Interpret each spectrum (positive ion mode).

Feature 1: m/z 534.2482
MZ: 409.2336 | i: 100
MZ: 148.0050 | i: 48
MZ: 410.2373 | i: 22
MZ: 534.2502 | i: 19 | id: C26H41NNaO7S+ precursor
MZ: 411.2483 | i: 14 | id: C24H36NaO4+
MZ: 391.2248 | i: 8
MZ: 516.2380 | i: 5 | id: C26H39NNaO6S+
MZ: 427.2449 | i: 3
MZ: 518.2520 | i: 3
MZ: 335.2400 | i: 3
MZ: 393.2444 | i: 2
MZ: 336.2425 | i: 2
MZ: 150.0025 | i: 2 | id: C3H4NO6+
Call: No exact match. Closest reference: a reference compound, CC(CCC(=O)NCCS(=O)(=O)O)C1CCC2C3C(O)CC4CC(=O)CCC4(C)C3CC(O)C12C ([M+Na]+ 536.2652), shifted by -2.0157 (-H2). Ion C26H41NNaO7S+, neutral C26H41NO7S. Reads as two fewer hydrogens (one more ring or double bond). The formula is firmer than the structure. Elutes at 238 s.

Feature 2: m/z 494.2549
MZ: 335.2346 | i: 100 | id: C24H31O+
MZ: 227.1442 | i: 54
MZ: 126.0233 | i: 49 | id: C2H8NO3S+
MZ: 353.2366 | i: 41
MZ: 253.1579 | i: 37 | id: C18H21O+
MZ: 199.1524 | i: 37 | id: C12H23S+
MZ: 317.2294 | i: 35
MZ: 351.2341 | i: 34
MZ: 209.1386 | i: 29 | id: C9H21O5+
MZ: 235.1479 | i: 28 | id: C18H19+
MZ: 293.1978 | i: 25
MZ: 185.1324 | i: 24 | id: C14H17+
MZ: 225.1651 | i: 24
MZ: 335.1925 | i: 24
MZ: 460.2435 | i: 23
MZ: 241.1601 | i: 23
MZ: 197.1293 | i: 22
MZ: 336.2367 | i: 21
MZ: 157.1021 | i: 20 | id: C12H13+
MZ: 145.1018 | i: 19 | id: C11H13+
MZ: 157.0841 | i: 19 | id: C8H13O3+
MZ: 478.2621 | i: 18
MZ: 228.1441 | i: 17
MZ: 333.2244 | i: 17
MZ: 293.2269 | i: 16
MZ: 211.1440 | i: 15
MZ: 208.0612 | i: 15 | id: C10H10NO4+
MZ: 243.1792 | i: 15 | id: C14H27OS+
MZ: 311.2001 | i: 15 | id: C21H27O2+
MZ: 461.2497 | i: 15
MZ: 223.1386 | i: 14
MZ: 261.1691 | i: 14
MZ: 175.1101 | i: 14 | id: C12H15O+
MZ: 173.0959 | i: 14 | id: C12H13O+
MZ: 143.0812 | i: 14
MZ: 369.2366 | i: 13
Call: Ion formula probably C26H40NO6S+. Elutes at 238 s.

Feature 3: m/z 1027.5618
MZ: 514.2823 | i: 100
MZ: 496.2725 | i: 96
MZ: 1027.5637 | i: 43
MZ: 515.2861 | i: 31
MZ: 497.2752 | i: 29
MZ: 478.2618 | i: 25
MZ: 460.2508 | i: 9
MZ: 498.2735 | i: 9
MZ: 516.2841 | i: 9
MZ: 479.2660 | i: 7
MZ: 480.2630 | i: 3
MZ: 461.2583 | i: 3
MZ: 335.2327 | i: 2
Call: Ion formula C52H87N2O14S2+; adduct and structure open. Likely class: Steroids and steroid derivatives. Elutes at 240 s.

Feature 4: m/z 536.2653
MZ: 148.0047 | i: 100
MZ: 411.2496 | i: 99
MZ: 536.2641 | i: 25 | id: C26H43NNaO7S+ precursor
MZ: 412.2523 | i: 24
MZ: 518.2507 | i: 18 | id: C26H41NNaO6S+
MZ: 393.2396 | i: 16
MZ: 500.2442 | i: 11
MZ: 335.2374 | i: 9
MZ: 534.2195 | i: 7
MZ: 375.2309 | i: 6
MZ: 519.2586 | i: 5
MZ: 394.2423 | i: 5
MZ: 150.0014 | i: 5
MZ: 227.1436 | i: 4
MZ: 336.2401 | i: 4
MZ: 353.2526 | i: 4
MZ: 413.2500 | i: 4
MZ: 460.2504 | i: 4
MZ: 478.2632 | i: 4
MZ: 501.2509 | i: 3
MZ: 518.1797 | i: 3
MZ: 317.2267 | i: 3
MZ: 516.2034 | i: 3
MZ: 149.0080 | i: 3
MZ: 429.2662 | i: 2
Call: Ion formula C26H43NNaO7S+; adduct and structure open. Likely class: Steroids and steroid derivatives. Elutes at 240 s.

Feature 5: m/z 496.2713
MZ: 335.2392 | i: 100
MZ: 199.1492 | i: 42
MZ: 126.0233 | i: 38
MZ: 317.2260 | i: 35 | id: C24H29+
MZ: 353.2442 | i: 33 | id: C24H33O2+
MZ: 253.1552 | i: 31
MZ: 227.1367 | i: 30
MZ: 460.2504 | i: 30 | id: C26H38NO4S+
MZ: 208.0603 | i: 26 | id: C10H10NO4+
MZ: 235.1482 | i: 25 | id: C18H19+
MZ: 336.2513 | i: 24 | id: C20H34NO3+
MZ: 460.2306 | i: 23
MZ: 185.1318 | i: 23 | id: C14H17+
MZ: 157.1008 | i: 22 | id: C12H13+
MZ: 478.2632 | i: 22 | id: C26H40NO5S+
MZ: 197.1360 | i: 21 | id: C12H21S+
MZ: 209.1231 | i: 20
MZ: 318.2283 | i: 20 | id: C16H32NO5+
MZ: 337.2510 | i: 18 | id: C24H33O+
MZ: 225.1630 | i: 16 | id: C17H21+
MZ: 223.1503 | i: 15 | id: C14H23S+
MZ: 261.1675 | i: 15
MZ: 159.1140 | i: 15
MZ: 255.1691 | i: 14
MZ: 241.1691 | i: 14
MZ: 336.2243 | i: 13
MZ: 335.1665 | i: 13 | id: C19H27O3S+
MZ: 293.2330 | i: 12 | id: C15H33O5+
MZ: 213.1432 | i: 12
MZ: 253.1960 | i: 12
MZ: 263.1822 | i: 12 | id: C17H27S+
MZ: 293.1902 | i: 11 | id: C18H29OS+
MZ: 352.1550 | i: 11 | id: C18H26NO4S+
MZ: 267.1712 | i: 11
MZ: 251.1736 | i: 11
MZ: 245.1390 | i: 11 | id: C12H21O5+
Call: Ion formula C26H42NO6S+; adduct and structure open. Likely class: Steroids and steroid derivatives. Elutes at 242 s.
Structure candidates, most likely first: 7-oxo-taurodeoxycholate, CC(CCC(=O)NCCS(=O)(=O)O)C1CCC2C3C(=O)CC4CC(O)CCC4(C)C3CC(O)C12C as [M+H-H2O]+, p=0.23; CC(CCC(=O)NCCS(=O)(=O)O)C1CCC2C3=CCC4CC(O)CCC4(C)C3=CC(O)C21C as [M+H]+ (in silico), p=0.04; not listed, p=0.73

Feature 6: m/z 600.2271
MZ: 148.0051 | i: 100
MZ: 520.2662 | i: 46 | id: C26H43NNaO6S+
MZ: 502.2571 | i: 39 | id: C26H41NNaO5S+
MZ: 521.2773 | i: 17
MZ: 484.2447 | i: 17
MZ: 503.2680 | i: 16 | id: C25H43O8S+
MZ: 522.2711 | i: 11
MZ: 542.2612 | i: 10
MZ: 504.2576 | i: 6
MZ: 485.2580 | i: 5
MZ: 395.2523 | i: 5 | id: C24H36NaO3+
MZ: 337.2531 | i: 4
MZ: 150.0006 | i: 4
MZ: 486.2622 | i: 4
MZ: 484.1903 | i: 4
MZ: 376.2682 | i: 3
MZ: 502.1561 | i: 3
MZ: 462.2725 | i: 3
MZ: 504.1915 | i: 3
MZ: 147.9652 | i: 3
MZ: 485.2038 | i: 3
MZ: 487.2731 | i: 3
MZ: 376.1751 | i: 3
MZ: 104.0655 | i: 3
MZ: 520.1738 | i: 3
MZ: 303.1219 | i: 3
MZ: 555.2703 | i: 2
MZ: 394.2566 | i: 2
MZ: 377.2445 | i: 2
MZ: 525.1926 | i: 2
MZ: 359.2197 | i: 2
MZ: 520.1471 | i: 2
MZ: 543.2711 | i: 2
Call: Likely formula C26H43NO9S2 ([M+Na]+, ion C26H43NNaO9S2+). This ion alone may not settle the call. Elutes at 251 s.

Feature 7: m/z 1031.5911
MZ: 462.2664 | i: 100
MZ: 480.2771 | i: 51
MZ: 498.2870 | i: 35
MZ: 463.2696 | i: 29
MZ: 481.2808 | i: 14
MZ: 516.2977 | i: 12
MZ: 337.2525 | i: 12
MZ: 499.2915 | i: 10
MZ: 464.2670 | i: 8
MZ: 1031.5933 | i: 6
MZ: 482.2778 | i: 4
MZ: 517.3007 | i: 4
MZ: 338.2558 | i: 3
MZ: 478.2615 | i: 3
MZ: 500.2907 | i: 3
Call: Ion formula C52H91N2O14S2+; adduct and structure open. Likely class: Steroids and steroid derivatives. Elutes at 255 s.

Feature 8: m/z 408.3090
MZ: 354.2789 | i: 100 | id: C24H36NO+
MZ: 337.2488 | i: 81 | id: C24H33O+
MZ: 209.1335 | i: 53 | id: C16H17+
MZ: 227.1448 | i: 50
MZ: 319.2422 | i: 46 | id: C24H31+
MZ: 199.1481 | i: 45 | id: C15H19+
MZ: 213.1644 | i: 39 | id: C16H21+
MZ: 355.2817 | i: 33
MZ: 185.1343 | i: 31
MZ: 157.1037 | i: 28
MZ: 227.1793 | i: 28
MZ: 183.1180 | i: 28 | id: C14H15+
MZ: 145.1053 | i: 26
MZ: 338.2592 | i: 25
MZ: 211.1505 | i: 22
MZ: 159.1217 | i: 22
MZ: 337.2060 | i: 21
MZ: 293.2253 | i: 20 | id: C22H29+
MZ: 320.2497 | i: 19
MZ: 295.2161 | i: 17
MZ: 241.1619 | i: 17
MZ: 225.1683 | i: 16
MZ: 147.1183 | i: 16
MZ: 149.1372 | i: 14
MZ: 175.1470 | i: 14 | id: C13H19+
MZ: 100.0762 | i: 14 | id: C5H10NO+
MZ: 171.1153 | i: 14 | id: C13H15+
MZ: 354.2186 | i: 14
MZ: 133.1023 | i: 13 | id: C10H13+
MZ: 229.1606 | i: 13
MZ: 189.1303 | i: 13
MZ: 263.1761 | i: 13
MZ: 210.1367 | i: 12
MZ: 201.1682 | i: 12
MZ: 119.0898 | i: 12
MZ: 140.1113 | i: 12
Call: Likely formula C24H41NO4 ([M+H]+, ion C24H42NO4+). Likely class: Steroids and steroid derivatives. Elutes at 274 s.
Structure candidates for C24H41NO4 [M+H]+, most likely first: CC(CCC(N)=O)C1CCC2C3C(O)CC4CC(O)CCC4(C)C3CC(O)C12C, p=0.45; CC(CCC(=O)O)C1CCC2C3C(O)CC4CC(N)CCC4(C)C3CC(O)C12C, p=0.05; not listed, p=0.50

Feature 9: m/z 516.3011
MZ: 337.2515 | i: 100 | id: C24H33O+
MZ: 462.2614 | i: 52
MZ: 208.0662 | i: 42
MZ: 319.2416 | i: 29 | id: C24H31+
MZ: 126.0218 | i: 28 | id: C2H8NO3S+
MZ: 213.1691 | i: 28
MZ: 335.2387 | i: 27
MZ: 227.1823 | i: 25 | id: C14H27S+
MZ: 223.1431 | i: 23
MZ: 227.1445 | i: 22
MZ: 502.2738 | i: 19
MZ: 148.0020 | i: 18
MZ: 337.2131 | i: 18 | id: C23H29O2+
MZ: 225.1566 | i: 18
MZ: 199.1506 | i: 17 | id: C12H23S+
MZ: 209.1194 | i: 17 | id: C9H21O3S+
MZ: 159.1116 | i: 16
MZ: 463.2504 | i: 16 | id: C26H39O5S+
MZ: 133.1018 | i: 15 | id: C10H13+
MZ: 353.2508 | i: 14
MZ: 498.3289 | i: 13
MZ: 227.1139 | i: 13 | id: C8H19O7+
MZ: 281.1992 | i: 13
MZ: 235.1525 | i: 13
MZ: 464.2769 | i: 13
MZ: 183.1174 | i: 12 | id: C14H15+
MZ: 213.1358 | i: 12
MZ: 243.1429 | i: 12 | id: C13H23O2S+
MZ: 253.1940 | i: 11 | id: C19H25+
MZ: 142.9370 | i: 11
MZ: 185.1305 | i: 11 | id: C14H17+
MZ: 228.1514 | i: 11
MZ: 295.2099 | i: 11
MZ: 157.1049 | i: 10 | id: C9H17S+
MZ: 211.1314 | i: 10 | id: C12H19O3+
MZ: 320.2518 | i: 10
Call: Taurocholic acid, CC(CCC(=O)NCCS(=O)(=O)O)C1CCC2C3C(O)CC4CC(O)CCC4(C)C3CC(O)C12C or a close isomer (C26H45NO7S, [M+H]+). Likely class: Steroids and steroid derivatives. Elutes at 277 s.
Structure candidates for C26H45NO7S [M+H]+, most likely first: Taurocholic acid, CC(CCC(=O)NCCS(=O)(=O)O)C1CCC2C3C(O)CC4CC(O)CCC4(C)C3CC(O)C12C, p=0.48; CC(CCC(=O)NCCS(=O)(=O)O)C1CCC2C3(O)CCC4CC(O)CCC4(C)C3CC(O)C12C, p=0.07; not listed, p=0.45

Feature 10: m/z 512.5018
MZ: 256.2648 | i: 100 | id: C16H34NO+
MZ: 283.2648 | i: 78 | id: C18H35O2+
MZ: 512.4954 | i: 32
MZ: 257.2708 | i: 17
MZ: 284.2662 | i: 17
MZ: 228.2360 | i: 15
MZ: 246.2424 | i: 7 | id: C14H32NO2+
MZ: 311.2812 | i: 6
MZ: 274.2644 | i: 5
MZ: 274.2888 | i: 5
MZ: 263.1654 | i: 5
MZ: 414.3087 | i: 4
MZ: 151.1185 | i: 4
Call: Ion formula C32H66NO3+; adduct and structure open. Elutes at 454 s.

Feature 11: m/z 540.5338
MZ: 256.2644 | i: 100 | id: C16H34NO+
MZ: 311.2940 | i: 48 | id: C20H39O2+
MZ: 200.9543 | i: 29
MZ: 283.2594 | i: 25
MZ: 312.3012 | i: 14
MZ: 284.2929 | i: 14 | id: C18H38NO+
MZ: 257.2649 | i: 13
MZ: 311.2353 | i: 8
MZ: 274.2724 | i: 8 | id: C16H36NO2+
MZ: 184.8779 | i: 6
MZ: 135.0059 | i: 6
MZ: 102.0949 | i: 5
MZ: 256.1933 | i: 5
MZ: 140.0703 | i: 4
MZ: 159.1175 | i: 4
MZ: 285.2805 | i: 4
MZ: 258.2764 | i: 3
Call: Ion formula C34H70NO3+; adduct and structure open. Elutes at 473 s.

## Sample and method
Source given for the study: animalia
Acquired on: maXis
Preparation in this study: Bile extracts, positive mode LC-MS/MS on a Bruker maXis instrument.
Material: bile
Method: positive mode LC-MS/MS, maXis
Project: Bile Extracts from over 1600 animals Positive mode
